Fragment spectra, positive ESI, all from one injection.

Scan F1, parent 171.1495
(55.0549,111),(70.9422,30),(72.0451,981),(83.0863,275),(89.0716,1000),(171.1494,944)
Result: C9H19N2O+; most likely C9H18N2O as [M+H]+. No structure assigned. Eluted at 0.1 min.
Possible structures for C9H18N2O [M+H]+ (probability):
  3-Cyclohexyl-1,1-dimethylurea, CN(C)C(=O)NC1CCCCC1: 0.28
  not listed: 0.72
Fragment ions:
  m/z 55.0549 C4H7+
  m/z 72.0451 C3H6NO+ (loss of C6H13N)
  m/z 83.0863 C6H11+ (loss of C3H8N2O)
  m/z 89.0716 C3H9N2O+ (loss of C6H10)
  m/z 171.1494 C9H19N2O+ (precursor)

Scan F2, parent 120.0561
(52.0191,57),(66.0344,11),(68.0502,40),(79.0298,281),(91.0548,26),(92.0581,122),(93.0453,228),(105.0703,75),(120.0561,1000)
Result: Composition C6H6N3+; not identified further. Eluted at 0.1 min.
Fragment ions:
  m/z 52.0191 C3H2N+ (loss of C3H4N2)
  m/z 79.0298 C4H3N2+ (loss of C2H3N)
  m/z 93.0453 C5H5N2+ (loss of HCN)
  m/z 120.0561 C6H6N3+ (precursor)

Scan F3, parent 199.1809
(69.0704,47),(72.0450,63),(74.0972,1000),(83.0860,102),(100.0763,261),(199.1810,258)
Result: C11H23N2O+; most likely C11H22N2O as [M+H]+. No structure assigned. Class: Organic carbonic acids and derivatives. Eluted at 0.1 min.
Possible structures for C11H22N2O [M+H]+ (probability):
  3-cyclohexyl-1,1-diethylurea, CCN(CC)C(=O)NC1CCCCC1: 0.20
  not listed: 0.80
Fragment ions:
  m/z 69.0704 C5H9+
  m/z 72.0450 C3H6NO+
  m/z 74.0972 C4H12N+
  m/z 83.0860 C6H11+
  m/z 100.0763 C5H10NO+ (loss of C6H13N)
  m/z 199.1810 C11H23N2O+ (precursor)

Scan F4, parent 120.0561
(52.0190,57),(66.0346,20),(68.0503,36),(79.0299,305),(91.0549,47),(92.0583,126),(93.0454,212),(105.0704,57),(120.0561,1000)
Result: Composition C6H6N3+; not identified further. Eluted at 0.2 min.
Fragment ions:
  m/z 52.0190 C3H2N+ (loss of C3H4N2)
  m/z 66.0346 C4H4N+ (loss of C2H2N2)
  m/z 79.0299 C4H3N2+ (loss of C2H3N)
  m/z 93.0454 C5H5N2+ (loss of HCN)
  m/z 120.0561 C6H6N3+ (precursor)

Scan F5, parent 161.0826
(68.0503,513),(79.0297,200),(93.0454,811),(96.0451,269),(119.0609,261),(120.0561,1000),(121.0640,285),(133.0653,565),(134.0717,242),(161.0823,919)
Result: Composition C8H9N4+; not identified further. Eluted at 0.2 min.
Fragment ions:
  m/z 68.0503 C4H6N+ (loss of C4H3N3)
  m/z 79.0297 C4H3N2+ (loss of C4H6N2)
  m/z 93.0454 C5H5N2+ (loss of C3H4N2)
  m/z 119.0609 C7H7N2+ (loss of CH2N2)
  m/z 120.0561 C6H6N3+ (loss of C2H3N)
  m/z 121.0640 C6H7N3+•
  m/z 134.0717 C7H8N3+ (loss of HCN)
  m/z 161.0823 C8H9N4+ (precursor)

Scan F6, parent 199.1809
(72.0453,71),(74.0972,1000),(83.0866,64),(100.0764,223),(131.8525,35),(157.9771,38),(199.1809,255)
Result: C11H23N2O+; most likely C11H22N2O as [M+H]+. No structure assigned. Class: Organic carbonic acids and derivatives. Eluted at 0.2 min.
Possible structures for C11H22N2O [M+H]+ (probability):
  3-cyclohexyl-1,1-diethylurea, CCN(CC)C(=O)NC1CCCCC1: 0.20
  not listed: 0.80
Fragment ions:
  m/z 72.0453 C3H6NO+
  m/z 74.0972 C4H12N+
  m/z 83.0866 C6H11+
  m/z 100.0764 C5H10NO+ (loss of C6H13N)
  m/z 199.1809 C11H23N2O+ (precursor)

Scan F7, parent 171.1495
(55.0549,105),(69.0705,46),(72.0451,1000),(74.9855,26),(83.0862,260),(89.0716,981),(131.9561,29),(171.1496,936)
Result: C9H19N2O+; most likely C9H18N2O as [M+H]+. No structure assigned. Eluted at 0.2 min.
Possible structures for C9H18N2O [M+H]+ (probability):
  3-Cyclohexyl-1,1-dimethylurea, CN(C)C(=O)NC1CCCCC1: 0.28
  not listed: 0.72
Fragment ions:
  m/z 55.0549 C4H7+
  m/z 69.0705 C5H9+
  m/z 72.0451 C3H6NO+ (loss of C6H13N)
  m/z 83.0862 C6H11+ (loss of C3H8N2O)
  m/z 89.0716 C3H9N2O+ (loss of C6H10)
  m/z 171.1496 C9H19N2O+ (precursor)

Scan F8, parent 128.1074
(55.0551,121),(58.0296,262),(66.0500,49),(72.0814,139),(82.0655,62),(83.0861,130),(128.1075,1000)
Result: Composition C7H14NO+; not identified further. Eluted at 0.3 min.
Fragment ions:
  m/z 55.0551 C4H7+ (loss of C3H7NO)
  m/z 58.0296 C2H4NO+ (loss of C5H10)
  m/z 72.0814 C4H10N+ (loss of C3H4O)
  m/z 82.0655 C5H8N+ (loss of C2H6O)
  m/z 83.0861 C6H11+ (loss of CH3NO)
  m/z 128.1075 C7H14NO+ (precursor)

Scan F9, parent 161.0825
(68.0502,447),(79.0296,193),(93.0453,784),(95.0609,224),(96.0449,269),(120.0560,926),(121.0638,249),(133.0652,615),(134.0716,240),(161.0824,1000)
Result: Composition C8H9N4+; not identified further. Eluted at 0.3 min.
Fragment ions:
  m/z 68.0502 C4H6N+ (loss of C4H3N3)
  m/z 79.0296 C4H3N2+ (loss of C4H6N2)
  m/z 93.0453 C5H5N2+ (loss of C3H4N2)
  m/z 95.0609 C5H7N2+ (loss of C3H2N2)
  m/z 120.0560 C6H6N3+ (loss of C2H3N)
  m/z 121.0638 C6H7N3+•
  m/z 134.0716 C7H8N3+ (loss of HCN)
  m/z 161.0824 C8H9N4+ (precursor)

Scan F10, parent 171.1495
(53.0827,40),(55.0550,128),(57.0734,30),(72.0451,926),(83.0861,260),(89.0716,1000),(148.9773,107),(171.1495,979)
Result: C9H19N2O+; most likely C9H18N2O as [M+H]+. No structure assigned. Eluted at 0.3 min.
Possible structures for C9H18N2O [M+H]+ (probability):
  3-Cyclohexyl-1,1-dimethylurea, CN(C)C(=O)NC1CCCCC1: 0.28
  not listed: 0.72
Fragment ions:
  m/z 55.0550 C4H7+
  m/z 72.0451 C3H6NO+ (loss of C6H13N)
  m/z 83.0861 C6H11+ (loss of C3H8N2O)
  m/z 89.0716 C3H9N2O+ (loss of C6H10)
  m/z 171.1495 C9H19N2O+ (precursor)

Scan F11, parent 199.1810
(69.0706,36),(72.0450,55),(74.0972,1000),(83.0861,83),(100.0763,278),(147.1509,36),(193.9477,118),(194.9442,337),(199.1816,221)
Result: C11H23N2O+; most likely C11H22N2O as [M+H]+. No structure assigned. Class: Organic carbonic acids and derivatives. Eluted at 0.4 min.
Possible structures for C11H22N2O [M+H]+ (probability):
  3-cyclohexyl-1,1-diethylurea, CCN(CC)C(=O)NC1CCCCC1: 0.20
  not listed: 0.80
Fragment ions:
  m/z 72.0450 C3H6NO+
  m/z 74.0972 C4H12N+
  m/z 83.0861 C6H11+
  m/z 100.0763 C5H10NO+ (loss of C6H13N)
  m/z 199.1816 C11H23N2O+ (precursor)

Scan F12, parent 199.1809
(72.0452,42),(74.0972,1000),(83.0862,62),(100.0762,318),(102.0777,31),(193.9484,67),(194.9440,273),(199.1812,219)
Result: C11H23N2O+; most likely C11H22N2O as [M+H]+. No structure assigned. Class: Organic carbonic acids and derivatives. Eluted at 0.5 min.
Possible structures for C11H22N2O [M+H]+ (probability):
  3-cyclohexyl-1,1-diethylurea, CCN(CC)C(=O)NC1CCCCC1: 0.20
  not listed: 0.80
Fragment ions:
  m/z 72.0452 C3H6NO+
  m/z 74.0972 C4H12N+
  m/z 83.0862 C6H11+
  m/z 100.0762 C5H10NO+ (loss of C6H13N)
  m/z 199.1812 C11H23N2O+ (precursor)

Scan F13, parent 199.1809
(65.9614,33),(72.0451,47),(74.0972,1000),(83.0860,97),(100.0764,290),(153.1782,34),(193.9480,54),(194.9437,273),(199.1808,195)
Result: C11H23N2O+; most likely C11H22N2O as [M+H]+. No structure assigned. Class: Organic carbonic acids and derivatives. Eluted at 0.6 min.
Possible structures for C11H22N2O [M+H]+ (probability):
  3-cyclohexyl-1,1-diethylurea, CCN(CC)C(=O)NC1CCCCC1: 0.20
  not listed: 0.80
Fragment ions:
  m/z 72.0451 C3H6NO+
  m/z 74.0972 C4H12N+
  m/z 83.0860 C6H11+
  m/z 100.0764 C5H10NO+ (loss of C6H13N)
  m/z 199.1808 C11H23N2O+ (precursor)

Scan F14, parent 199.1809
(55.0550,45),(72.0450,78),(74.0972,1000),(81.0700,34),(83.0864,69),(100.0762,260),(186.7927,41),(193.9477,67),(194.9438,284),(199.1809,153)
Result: C11H23N2O+; most likely C11H22N2O as [M+H]+. No structure assigned. Class: Organic carbonic acids and derivatives. Eluted at 0.7 min.
Possible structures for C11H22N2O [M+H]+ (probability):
  3-cyclohexyl-1,1-diethylurea, CCN(CC)C(=O)NC1CCCCC1: 0.27
  not listed: 0.73
Fragment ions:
  m/z 55.0550 C4H7+
  m/z 72.0450 C3H6NO+
  m/z 74.0972 C4H12N+
  m/z 83.0864 C6H11+
  m/z 100.0762 C5H10NO+ (loss of C6H13N)
  m/z 199.1809 C11H23N2O+ (precursor)

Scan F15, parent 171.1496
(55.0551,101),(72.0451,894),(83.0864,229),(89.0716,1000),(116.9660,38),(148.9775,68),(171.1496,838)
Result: C9H19N2O+; most likely C9H18N2O as [M+H]+. No structure assigned. Eluted at 0.7 min.
Possible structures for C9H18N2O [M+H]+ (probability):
  3-Cyclohexyl-1,1-dimethylurea, CN(C)C(=O)NC1CCCCC1: 0.28
  not listed: 0.72
Fragment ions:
  m/z 55.0551 C4H7+
  m/z 72.0451 C3H6NO+ (loss of C6H13N)
  m/z 83.0864 C6H11+ (loss of C3H8N2O)
  m/z 89.0716 C3H9N2O+ (loss of C6H10)
  m/z 171.1496 C9H19N2O+ (precursor)

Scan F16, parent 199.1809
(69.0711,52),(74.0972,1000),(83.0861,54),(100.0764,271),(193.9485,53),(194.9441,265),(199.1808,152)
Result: C11H23N2O+; most likely C11H22N2O as [M+H]+. No structure assigned. Class: Organic carbonic acids and derivatives. Eluted at 0.8 min.
Possible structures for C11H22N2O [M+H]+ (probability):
  3-cyclohexyl-1,1-diethylurea, CCN(CC)C(=O)NC1CCCCC1: 0.20
  not listed: 0.80
Fragment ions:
  m/z 74.0972 C4H12N+
  m/z 83.0861 C6H11+
  m/z 100.0764 C5H10NO+ (loss of C6H13N)
  m/z 199.1808 C11H23N2O+ (precursor)

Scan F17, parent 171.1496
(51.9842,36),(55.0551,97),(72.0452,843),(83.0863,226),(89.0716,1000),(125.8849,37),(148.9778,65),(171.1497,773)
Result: C9H19N2O+; most likely C9H18N2O as [M+H]+. No structure assigned. Eluted at 0.8 min.
Possible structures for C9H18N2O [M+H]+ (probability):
  3-Cyclohexyl-1,1-dimethylurea, CN(C)C(=O)NC1CCCCC1: 0.28
  not listed: 0.72
Fragment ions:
  m/z 55.0551 C4H7+
  m/z 72.0452 C3H6NO+ (loss of C6H13N)
  m/z 83.0863 C6H11+ (loss of C3H8N2O)
  m/z 89.0716 C3H9N2O+ (loss of C6H10)
  m/z 171.1497 C9H19N2O+ (precursor)

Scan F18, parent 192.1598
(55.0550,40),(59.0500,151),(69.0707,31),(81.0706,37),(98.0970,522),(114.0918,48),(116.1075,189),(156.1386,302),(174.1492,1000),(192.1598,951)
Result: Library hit: Triisopropanolamine; C9H21NO3; [M+H]+; C(C(C)O)N(CC(C)O)CC(C)O. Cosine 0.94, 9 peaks. Eluted at 1.1 min.
Fragment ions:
  m/z 59.0500 C3H7O+
  m/z 81.0706 C6H9+
  m/z 98.0970 C6H12N+ (loss of C3H10O3)
  m/z 114.0918 C6H12NO+ (loss of C3H10O2)
  m/z 116.1075 C6H14NO+ (loss of C3H8O2)
  m/z 156.1386 C9H18NO+ (loss of 2 H2O)
  m/z 174.1492 C9H20NO2+ (loss of H2O)
  m/z 192.1598 C9H22NO3+ (precursor)

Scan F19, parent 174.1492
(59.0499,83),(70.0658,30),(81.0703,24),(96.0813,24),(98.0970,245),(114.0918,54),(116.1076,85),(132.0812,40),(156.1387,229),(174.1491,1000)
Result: Composition C9H20NO2+; not identified further. Eluted at 1.1 min.
Fragment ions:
  m/z 59.0499 C3H7O+
  m/z 70.0658 C4H8N+
  m/z 81.0703 C6H9+ (loss of C3H11NO2)
  m/z 96.0813 C6H10N+ (loss of C3H10O2)
  m/z 98.0970 C6H12N+ (loss of C3H8O2)
  m/z 114.0918 C6H12NO+ (loss of C3H8O)
  m/z 116.1076 C6H14NO+ (loss of C3H6O)
  m/z 156.1387 C9H18NO+ (loss of H2O)
  m/z 174.1491 C9H20NO2+ (precursor)

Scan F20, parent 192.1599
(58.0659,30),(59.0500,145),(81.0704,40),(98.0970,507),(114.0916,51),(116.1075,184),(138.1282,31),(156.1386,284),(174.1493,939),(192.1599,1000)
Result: Neutral formula C9H21NO3 ([M+H]+); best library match Triisopropanolamine, SMILES CC(O)CN(CC(C)O)CC(C)O. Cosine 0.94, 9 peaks. Eluted at 1.1 min.
Fragment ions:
  m/z 59.0500 C3H7O+
  m/z 81.0704 C6H9+
  m/z 98.0970 C6H12N+ (loss of C3H10O3)
  m/z 114.0916 C6H12NO+ (loss of C3H10O2)
  m/z 116.1075 C6H14NO+ (loss of C3H8O2)
  m/z 138.1282 C9H16N+ (loss of 3 H2O)
  m/z 156.1386 C9H18NO+ (loss of 2 H2O)
  m/z 174.1493 C9H20NO2+ (loss of H2O)
  m/z 192.1599 C9H22NO3+ (precursor)

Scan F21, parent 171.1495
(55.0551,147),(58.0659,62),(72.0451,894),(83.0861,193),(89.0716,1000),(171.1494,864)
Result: C9H19N2O+; most likely C9H18N2O as [M+H]+. No structure assigned. Eluted at 1.2 min.
Possible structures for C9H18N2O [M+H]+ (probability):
  3-Cyclohexyl-1,1-dimethylurea, CN(C)C(=O)NC1CCCCC1: 0.28
  not listed: 0.72
Fragment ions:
  m/z 55.0551 C4H7+
  m/z 58.0659 C3H8N+
  m/z 72.0451 C3H6NO+ (loss of C6H13N)
  m/z 83.0861 C6H11+ (loss of C3H8N2O)
  m/z 89.0716 C3H9N2O+ (loss of C6H10)
  m/z 171.1494 C9H19N2O+ (precursor)

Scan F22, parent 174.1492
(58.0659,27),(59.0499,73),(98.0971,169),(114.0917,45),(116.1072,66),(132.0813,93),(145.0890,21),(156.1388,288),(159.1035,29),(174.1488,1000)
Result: Composition C9H20NO2+; not identified further. Eluted at 1.2 min.
Possible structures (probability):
  Triisopropanolamine, CC(O)CN(CC(C)O)CC(C)O as [M+H-H2O]+: 0.30
  1-(2,5-dimethylmorpholin-4-yl)propan-2-ol, CC(O)CN1CC(C)OCC1C as [M+H]+: 0.05
  not listed: 0.65
Fragment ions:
  m/z 58.0659 C3H8N+
  m/z 59.0499 C3H7O+
  m/z 98.0971 C6H12N+ (loss of C3H8O2)
  m/z 114.0917 C6H12NO+ (loss of C3H8O)
  m/z 116.1072 C6H14NO+ (loss of C3H6O)
  m/z 156.1388 C9H18NO+ (loss of H2O)
  m/z 174.1488 C9H20NO2+ (precursor)

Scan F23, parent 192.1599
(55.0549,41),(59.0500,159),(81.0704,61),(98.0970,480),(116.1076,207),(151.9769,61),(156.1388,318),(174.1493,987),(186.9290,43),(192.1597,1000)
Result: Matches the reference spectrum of Triisopropanolamine. Formula C9H21NO3, ion [M+H]+, structure CC(O)CN(CC(C)O)CC(C)O. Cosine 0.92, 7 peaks. Eluted at 1.2 min.
Fragment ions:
  m/z 59.0500 C3H7O+
  m/z 81.0704 C6H9+
  m/z 98.0970 C6H12N+ (loss of C3H10O3)
  m/z 116.1076 C6H14NO+ (loss of C3H8O2)
  m/z 156.1388 C9H18NO+ (loss of 2 H2O)
  m/z 174.1493 C9H20NO2+ (loss of H2O)
  m/z 192.1597 C9H22NO3+ (precursor)

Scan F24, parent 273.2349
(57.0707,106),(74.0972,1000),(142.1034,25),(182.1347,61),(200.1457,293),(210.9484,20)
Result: Unknown. Eluted at 1.3 min.

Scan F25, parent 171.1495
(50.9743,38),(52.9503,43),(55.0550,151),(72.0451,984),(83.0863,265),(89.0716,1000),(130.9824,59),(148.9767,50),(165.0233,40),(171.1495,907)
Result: C9H19N2O+; most likely C9H18N2O as [M+H]+. No structure assigned. Eluted at 1.3 min.
Possible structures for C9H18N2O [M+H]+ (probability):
  3-Cyclohexyl-1,1-dimethylurea, CN(C)C(=O)NC1CCCCC1: 0.28
  not listed: 0.72
Fragment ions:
  m/z 55.0550 C4H7+
  m/z 72.0451 C3H6NO+ (loss of C6H13N)
  m/z 83.0863 C6H11+ (loss of C3H8N2O)
  m/z 89.0716 C3H9N2O+ (loss of C6H10)
  m/z 171.1495 C9H19N2O+ (precursor)

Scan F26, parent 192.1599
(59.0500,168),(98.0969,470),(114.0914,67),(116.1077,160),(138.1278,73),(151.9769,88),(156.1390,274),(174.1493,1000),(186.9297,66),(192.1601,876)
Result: [M+H]+, C9H21NO3, CC(O)CN(CC(C)O)CC(C)O, Triisopropanolamine [level 2]. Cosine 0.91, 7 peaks. Eluted at 1.3 min.
Fragment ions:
  m/z 59.0500 C3H7O+
  m/z 98.0969 C6H12N+ (loss of C3H10O3)
  m/z 114.0914 C6H12NO+ (loss of C3H10O2)
  m/z 116.1077 C6H14NO+ (loss of C3H8O2)
  m/z 138.1278 C9H16N+ (loss of 3 H2O)
  m/z 156.1390 C9H18NO+ (loss of 2 H2O)
  m/z 174.1493 C9H20NO2+ (loss of H2O)
  m/z 192.1601 C9H22NO3+ (precursor)

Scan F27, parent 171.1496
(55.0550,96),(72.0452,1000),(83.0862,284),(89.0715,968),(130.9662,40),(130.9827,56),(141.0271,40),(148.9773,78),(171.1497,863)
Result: C9H19N2O+; most likely C9H18N2O as [M+H]+. No structure assigned. Eluted at 1.4 min.
Possible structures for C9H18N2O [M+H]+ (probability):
  3-Cyclohexyl-1,1-dimethylurea, CN(C)C(=O)NC1CCCCC1: 0.28
  not listed: 0.72
Fragment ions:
  m/z 55.0550 C4H7+
  m/z 72.0452 C3H6NO+ (loss of C6H13N)
  m/z 83.0862 C6H11+ (loss of C3H8N2O)
  m/z 89.0715 C3H9N2O+ (loss of C6H10)
  m/z 171.1497 C9H19N2O+ (precursor)

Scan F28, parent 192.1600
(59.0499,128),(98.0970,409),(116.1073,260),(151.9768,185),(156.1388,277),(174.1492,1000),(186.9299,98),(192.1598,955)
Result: [M+H]+ of Triisopropanolamine (C9H21NO3); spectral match. CC(O)CN(CC(C)O)CC(C)O. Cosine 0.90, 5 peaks. Eluted at 1.4 min.
Fragment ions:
  m/z 59.0499 C3H7O+
  m/z 98.0970 C6H12N+ (loss of C3H10O3)
  m/z 116.1073 C6H14NO+ (loss of C3H8O2)
  m/z 156.1388 C9H18NO+ (loss of 2 H2O)
  m/z 174.1492 C9H20NO2+ (loss of H2O)
  m/z 192.1598 C9H22NO3+ (precursor)

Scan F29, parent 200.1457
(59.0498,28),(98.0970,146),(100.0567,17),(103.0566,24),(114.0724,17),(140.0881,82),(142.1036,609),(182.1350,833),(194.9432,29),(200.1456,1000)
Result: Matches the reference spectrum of Triisopropanolamine borate. Formula C9H18BNO3, ion [M+H]+, structure O1B2OC(C)CN(CC1C)CC(C)O2. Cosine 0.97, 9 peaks. Eluted at 1.4 min.

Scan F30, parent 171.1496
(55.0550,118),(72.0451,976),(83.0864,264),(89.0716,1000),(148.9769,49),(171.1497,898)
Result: C9H19N2O+; most likely C9H18N2O as [M+H]+. No structure assigned. Eluted at 1.5 min.
Possible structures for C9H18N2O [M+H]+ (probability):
  3-Cyclohexyl-1,1-dimethylurea, CN(C)C(=O)NC1CCCCC1: 0.28
  not listed: 0.72
Fragment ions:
  m/z 55.0550 C4H7+
  m/z 72.0451 C3H6NO+ (loss of C6H13N)
  m/z 83.0864 C6H11+ (loss of C3H8N2O)
  m/z 89.0716 C3H9N2O+ (loss of C6H10)
  m/z 171.1497 C9H19N2O+ (precursor)

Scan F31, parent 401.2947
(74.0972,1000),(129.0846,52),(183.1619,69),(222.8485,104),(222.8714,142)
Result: Unknown. Eluted at 1.5 min.

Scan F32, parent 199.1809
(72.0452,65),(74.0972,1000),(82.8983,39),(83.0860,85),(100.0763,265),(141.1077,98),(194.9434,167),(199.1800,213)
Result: C11H23N2O+; most likely C11H22N2O as [M+H]+. No structure assigned. Class: Organic carbonic acids and derivatives. Eluted at 1.6 min.
Possible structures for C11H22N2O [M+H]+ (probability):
  3-cyclohexyl-1,1-diethylurea, CCN(CC)C(=O)NC1CCCCC1: 0.20
  not listed: 0.80
Fragment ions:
  m/z 72.0452 C3H6NO+
  m/z 74.0972 C4H12N+
  m/z 83.0860 C6H11+
  m/z 100.0763 C5H10NO+ (loss of C6H13N)
  m/z 199.1800 C11H23N2O+ (precursor)

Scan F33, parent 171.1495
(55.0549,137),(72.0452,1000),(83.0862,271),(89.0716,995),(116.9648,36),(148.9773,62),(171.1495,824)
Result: C9H19N2O+; most likely C9H18N2O as [M+H]+. No structure assigned. Eluted at 1.6 min.
Possible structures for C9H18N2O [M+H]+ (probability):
  3-Cyclohexyl-1,1-dimethylurea, CN(C)C(=O)NC1CCCCC1: 0.28
  not listed: 0.72
Fragment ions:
  m/z 55.0549 C4H7+
  m/z 72.0452 C3H6NO+ (loss of C6H13N)
  m/z 83.0862 C6H11+ (loss of C3H8N2O)
  m/z 89.0716 C3H9N2O+ (loss of C6H10)
  m/z 171.1495 C9H19N2O+ (precursor)

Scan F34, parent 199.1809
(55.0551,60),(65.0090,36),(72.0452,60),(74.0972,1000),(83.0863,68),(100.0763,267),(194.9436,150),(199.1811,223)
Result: C11H23N2O+; most likely C11H22N2O as [M+H]+. No structure assigned. Class: Organic carbonic acids and derivatives. Eluted at 1.7 min.
Possible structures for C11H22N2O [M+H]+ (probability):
  3-cyclohexyl-1,1-diethylurea, CCN(CC)C(=O)NC1CCCCC1: 0.20
  not listed: 0.80
Fragment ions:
  m/z 55.0551 C4H7+
  m/z 72.0452 C3H6NO+
  m/z 74.0972 C4H12N+
  m/z 83.0863 C6H11+
  m/z 100.0763 C5H10NO+ (loss of C6H13N)
  m/z 199.1811 C11H23N2O+ (precursor)

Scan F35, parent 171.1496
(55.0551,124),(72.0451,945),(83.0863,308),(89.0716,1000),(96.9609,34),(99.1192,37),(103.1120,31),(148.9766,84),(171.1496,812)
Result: C9H19N2O+; most likely C9H18N2O as [M+H]+. No structure assigned. Eluted at 1.7 min.
Possible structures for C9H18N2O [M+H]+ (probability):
  3-Cyclohexyl-1,1-dimethylurea, CN(C)C(=O)NC1CCCCC1: 0.28
  not listed: 0.72
Fragment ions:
  m/z 55.0551 C4H7+
  m/z 72.0451 C3H6NO+ (loss of C6H13N)
  m/z 83.0863 C6H11+ (loss of C3H8N2O)
  m/z 89.0716 C3H9N2O+ (loss of C6H10)
  m/z 171.1496 C9H19N2O+ (precursor)

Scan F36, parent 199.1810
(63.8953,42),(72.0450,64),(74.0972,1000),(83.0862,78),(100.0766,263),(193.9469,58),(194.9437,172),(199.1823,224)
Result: C11H23N2O+; most likely C11H22N2O as [M+H]+. No structure assigned. Class: Organic carbonic acids and derivatives. Eluted at 1.8 min.
Possible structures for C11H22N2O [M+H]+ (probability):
  3-cyclohexyl-1,1-diethylurea, CCN(CC)C(=O)NC1CCCCC1: 0.20
  not listed: 0.80
Fragment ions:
  m/z 72.0450 C3H6NO+
  m/z 74.0972 C4H12N+
  m/z 83.0862 C6H11+
  m/z 100.0766 C5H10NO+ (loss of C6H13N)
  m/z 199.1823 C11H23N2O+ (precursor)

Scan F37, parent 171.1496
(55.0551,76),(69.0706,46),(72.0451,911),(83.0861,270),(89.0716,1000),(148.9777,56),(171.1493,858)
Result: C9H19N2O+; most likely C9H18N2O as [M+H]+. No structure assigned. Eluted at 1.8 min.
Possible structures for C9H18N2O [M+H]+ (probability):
  3-Cyclohexyl-1,1-dimethylurea, CN(C)C(=O)NC1CCCCC1: 0.28
  not listed: 0.72
Fragment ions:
  m/z 55.0551 C4H7+
  m/z 69.0706 C5H9+
  m/z 72.0451 C3H6NO+ (loss of C6H13N)
  m/z 83.0861 C6H11+ (loss of C3H8N2O)
  m/z 89.0716 C3H9N2O+ (loss of C6H10)
  m/z 171.1493 C9H19N2O+ (precursor)

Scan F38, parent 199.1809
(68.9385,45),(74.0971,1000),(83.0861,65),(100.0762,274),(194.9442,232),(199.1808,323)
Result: C11H23N2O+; most likely C11H22N2O as [M+H]+. No structure assigned. Class: Organic carbonic acids and derivatives. Eluted at 1.9 min.
Possible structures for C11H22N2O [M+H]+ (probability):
  3-cyclohexyl-1,1-diethylurea, CCN(CC)C(=O)NC1CCCCC1: 0.43
  1-butyl-3-cyclohexylurea, CCCCNC(=O)NC1CCCCC1: 0.09
  not listed: 0.48
Fragment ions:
  m/z 74.0971 C4H12N+
  m/z 83.0861 C6H11+
  m/z 100.0762 C5H10NO+ (loss of C6H13N)
  m/z 199.1808 C11H23N2O+ (precursor)

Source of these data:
Instrument: Q Exactive HF
Treatment: CutA protein flow injection
Medium: LB
Extract: 20% methanol
Run type: medium control
Project: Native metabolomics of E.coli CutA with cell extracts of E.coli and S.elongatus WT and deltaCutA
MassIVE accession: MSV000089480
